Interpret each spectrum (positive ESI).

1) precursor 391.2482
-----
299.201[28%] "C20H27O2+",
281.191[10%] "C20H25O+",
257.190[41%] "C18H25O+",
257.154[14%] "C17H21O2+",
239.180[17%] "C18H23+",
239.144[6%],
229.159[8%] "C16H21O+",
215.143[23%] "C15H19O+",
213.128[14%] "C15H17O+",
211.148[7%] "C16H19+",
201.128[5%] "C14H17O+",
197.133[31%] "C15H17+",
187.148[5%] "C14H19+",
185.133[8%] "C14H17+",
183.117[7%] "C14H15+",
175.112[5%] "C12H15O+",
173.132[8%] "C13H17+",
173.096[4%] "C12H13O+",
171.117[5%] "C13H15+",
169.101[5%] "C13H13+",
167.034[8%] "C8H7O4+",
157.102[4%] "C12H13+",
155.085[4%] "C12H11+",
149.023[100%] "C8H5O3+",
133.101[7%] "C10H13+",
119.086[6%] "C9H11+",
107.086[6%] "C8H11+",
105.070[5%] "C8H9+"
-----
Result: Tentative composition C23H35O5+. Confidence 0.82. RT 8.4 min.
Possible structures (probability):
- Asebotoxin I, CCC(=O)OC1C2CCC3C(C)(O)C4CC(O)C(C)(C)C4(O)C(O)CC13CC2(C)O as [M+H-2H2O]+, p=0.13
- C=C1CCC2C(C=C(C)C(=O)C3(O)CC(C)C(O)C3C1OC(=O)CC)C2(C)C as [M+H]+, p=0.05
- something else, p=0.82

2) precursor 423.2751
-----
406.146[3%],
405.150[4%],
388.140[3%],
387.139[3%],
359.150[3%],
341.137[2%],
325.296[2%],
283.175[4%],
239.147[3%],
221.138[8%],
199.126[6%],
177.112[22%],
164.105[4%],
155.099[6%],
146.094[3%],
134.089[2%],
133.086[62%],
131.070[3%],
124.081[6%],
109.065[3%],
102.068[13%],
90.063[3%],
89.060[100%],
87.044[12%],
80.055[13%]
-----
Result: Unassigned. RT 5.2 min.

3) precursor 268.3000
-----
268.300[100%] "C18H38N+ precursor",
251.202[1%],
233.191[1%],
226.131[4%],
225.127[1%],
218.199[1%],
215.180[1%],
212.137[1%],
208.120[1%],
156.089[1%],
155.086[1%],
150.063[3%],
149.133[1%],
149.060[2%],
135.117[1%],
133.101[1%],
121.101[1%],
111.117[4%] "C8H15+",
109.101[1%] "C8H13+",
107.085[1%],
106.037[1%],
105.034[1%],
97.101[14%] "C7H13+",
95.086[2%] "C7H11+",
93.070[1%],
85.101[2%] "C6H13+",
83.086[18%] "C6H11+",
81.070[2%] "C6H9+"
-----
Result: Composition C18H38N+; not identified further. Confidence 1.00. RT 10.1 min.

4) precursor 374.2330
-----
346.238[15%] "C21H32NO3+",
326.342[3%],
190.086[7%] "C11H12NO2+",
172.133[14%] "C9H18NO2+",
164.107[100%] "C10H14NO+",
154.123[15%] "C9H16NO+",
127.112[4%] "C8H15O+",
121.065[3%],
109.101[4%] "C8H13+"
-----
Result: Tentative composition C22H32NO4+. This ion alone may not settle the call. Confidence 0.78. RT 10.2 min.

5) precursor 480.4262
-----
480.427[15%] "C26H58NO6+ precursor",
435.369[21%] "C24H51O6+",
369.262[11%],
315.291[10%],
299.062[9%],
271.263[10%],
257.248[16%] "C16H33O2+",
239.149[65%] "C10H23O6+",
229.180[34%] "C13H25O3+",
200.164[13%] "C11H22NO2+",
199.133[24%] "C11H19O3+",
195.123[10%] "C8H19O5+",
171.150[11%],
154.123[21%] "C9H16NO+",
147.102[9%] "C7H15O3+",
133.086[40%],
131.107[10%] "C7H15O2+",
119.085[9%] "C9H11+",
111.117[12%] "C8H15+",
109.101[14%] "C8H13+",
107.086[15%] "C8H11+",
103.075[10%] "C5H11O2+",
97.101[14%] "C7H13+",
95.086[18%] "C7H11+",
89.060[100%],
87.044[13%] "C4H7O2+",
85.101[36%] "C6H13+",
81.070[13%] "C6H9+"
-----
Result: Composition C26H58NO6+; not identified further. Confidence 0.99. RT 11.3 min.

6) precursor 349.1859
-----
331.191[15%],
331.155[23%],
313.181[11%],
313.144[13%],
303.160[15%],
289.144[8%],
285.149[16%],
273.133[59%] "C13H21O6+",
271.133[11%],
267.138[8%],
257.154[9%],
243.138[12%],
225.127[8%],
183.117[9%] "C14H15+",
173.096[8%] "C12H13O+",
171.117[8%] "C13H15+",
159.065[9%] "C7H11O4+",
157.101[10%] "C12H13+",
157.050[100%] "C7H9O4+",
123.081[9%] "C8H11O+",
117.091[28%] "C6H13O2+",
115.076[15%] "C6H11O2+",
113.060[28%] "C6H9O2+",
109.065[9%] "C7H9O+",
107.086[9%] "C8H11+",
105.070[9%] "C8H9+",
99.008[64%] "C4H3O3+",
97.065[14%] "C6H9O+"
-----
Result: Likely formula C16H28O8 ([M+H]+, ion C16H29O8+). Class: Fatty Acyls. Confidence 0.95. RT 6.3 min.

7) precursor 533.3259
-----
498.292[10%],
480.278[21%] "C26H42NO5S+",
462.268[100%] "C26H40NO4S+",
337.253[41%],
319.243[19%] "C24H31+",
227.143[12%] "C16H19O+",
213.165[7%] "C16H21+",
209.133[10%] "C16H17+",
208.064[8%] "C7H14NO4S+",
199.148[5%] "C15H19+",
185.133[4%] "C14H17+",
183.117[4%],
159.117[4%] "C12H15+",
145.101[4%] "C11H13+",
135.081[4%],
131.086[4%],
126.022[18%] "C2H8NO3S+",
123.081[4%],
121.101[6%],
119.086[6%] "C9H11+",
109.101[5%] "C8H13+",
109.065[6%],
107.085[5%] "C8H11+",
105.070[4%] "C8H9+",
95.086[5%] "C7H11+",
93.070[5%],
89.060[4%],
81.070[6%] "C6H9+"
-----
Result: [M+NH4]+ of C26H45NO7S. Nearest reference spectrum Taurocholic acid, CC(CCC(=O)NCCS(=O)(=O)O)C1CCC2C3C(O)CC4CC(O)CCC4(C)C3CC(O)C12C; the fit is partial, so an isomer is as likely. RT 7.3 min.

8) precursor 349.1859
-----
332.186[5%],
331.156[9%],
327.201[4%],
313.180[3%],
313.144[6%],
303.160[4%],
285.149[6%],
243.138[5%],
239.145[4%],
237.094[5%],
229.123[4%],
225.128[3%],
183.117[3%],
177.112[6%] "C8H17O4+",
171.117[3%],
157.101[4%],
157.050[86%] "C7H9O4+",
143.107[5%] "C8H15O2+",
133.086[38%] "C6H13O3+",
117.091[83%] "C6H13O2+",
117.018[49%] "C4H5O4+",
109.065[3%],
107.085[3%],
99.080[13%] "C6H11O+",
99.008[100%] "C4H3O3+",
89.060[55%] "C4H9O2+",
87.044[7%] "C4H7O2+",
81.070[8%] "C6H9+"
-----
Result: Likely formula C16H28O8 ([M+H]+, ion C16H29O8+). Confidence 0.93. RT 5.7 min.

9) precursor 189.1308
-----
189.131[100%] "C10H21OS+ precursor",
171.014[4%],
162.055[19%],
161.071[2%],
145.076[13%],
143.086[2%],
127.112[98%] "C8H15O+",
109.101[40%] "C8H13+",
101.060[3%],
97.101[3%],
85.065[9%] "C5H9O+",
83.086[11%] "C6H11+"
-----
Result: Composition C10H21OS+; not identified further. Confidence 0.96. RT 3.3 min.
Possible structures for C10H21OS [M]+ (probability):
- CC(=O)CCCCCC[S+](C)C (in silico), p=0.11
- something else, p=0.89

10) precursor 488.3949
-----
439.342[9%] "C26H47O5+",
299.258[100%] "C18H35O3+",
183.174[9%] "C12H23O+",
125.096[2%],
123.117[4%],
109.101[7%] "C8H13+",
99.081[11%] "C6H11O+",
98.071[2%],
97.101[3%],
95.086[11%] "C7H11+",
89.060[2%],
85.101[5%] "C6H13+",
81.070[9%] "C6H9+"
-----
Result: Tentative composition C27H54NO6+. RT 12.2 min.

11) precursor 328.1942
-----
310.152[3%],
297.299[4%],
293.211[8%],
292.143[3%],
275.201[3%],
246.152[100%] "C12H24NO2S+",
215.110[48%] "C11H19O2S+",
203.084[10%],
200.147[27%] "C11H22NS+",
187.115[4%] "C10H19OS+",
169.105[73%] "C10H17S+",
167.107[10%] "C10H15O2+",
163.076[3%],
149.096[9%] "C10H13O+",
135.117[6%] "C10H15+",
133.101[5%] "C10H13+",
131.086[4%] "C10H11+",
127.058[4%],
121.101[4%] "C9H13+",
109.101[3%],
109.065[4%],
107.086[11%] "C8H11+",
98.984[3%],
95.086[5%] "C7H11+",
93.070[6%] "C7H9+",
91.054[3%],
83.049[89%] "C5H7O+",
81.070[4%] "C6H9+"
-----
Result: Composition C17H30NO3S+; not identified further. Confidence 0.96. RT 10.0 min.

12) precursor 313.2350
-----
313.236[100%] "C16H34NaO4+ precursor",
295.207[3%],
295.170[2%],
264.168[7%],
253.159[3%],
170.126[2%],
169.122[3%] "C10H17O2+",
167.107[4%],
156.110[4%],
155.107[4%] "C9H15O2+",
149.096[2%],
138.100[12%],
137.096[10%] "C9H13O+",
133.101[2%] "C10H13+",
121.101[2%] "C9H13+",
120.089[3%],
119.086[4%] "C9H11+",
111.117[2%] "C8H15+",
111.080[2%] "C7H11O+",
110.105[9%],
109.101[14%] "C8H13+",
109.065[2%] "C7H9O+",
107.086[3%] "C8H11+",
95.086[5%] "C7H11+",
93.070[3%] "C7H9+",
91.054[3%] "C7H7+",
83.086[2%] "C6H11+",
81.070[3%] "C6H9+"
-----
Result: Likely formula C16H34O4 ([M+Na]+, ion C16H34NaO4+). This ion alone may not settle the call. Confidence 0.93. RT 10.5 min.

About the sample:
Source given for the study: environmental samples
Instrument: Q Exactive
Study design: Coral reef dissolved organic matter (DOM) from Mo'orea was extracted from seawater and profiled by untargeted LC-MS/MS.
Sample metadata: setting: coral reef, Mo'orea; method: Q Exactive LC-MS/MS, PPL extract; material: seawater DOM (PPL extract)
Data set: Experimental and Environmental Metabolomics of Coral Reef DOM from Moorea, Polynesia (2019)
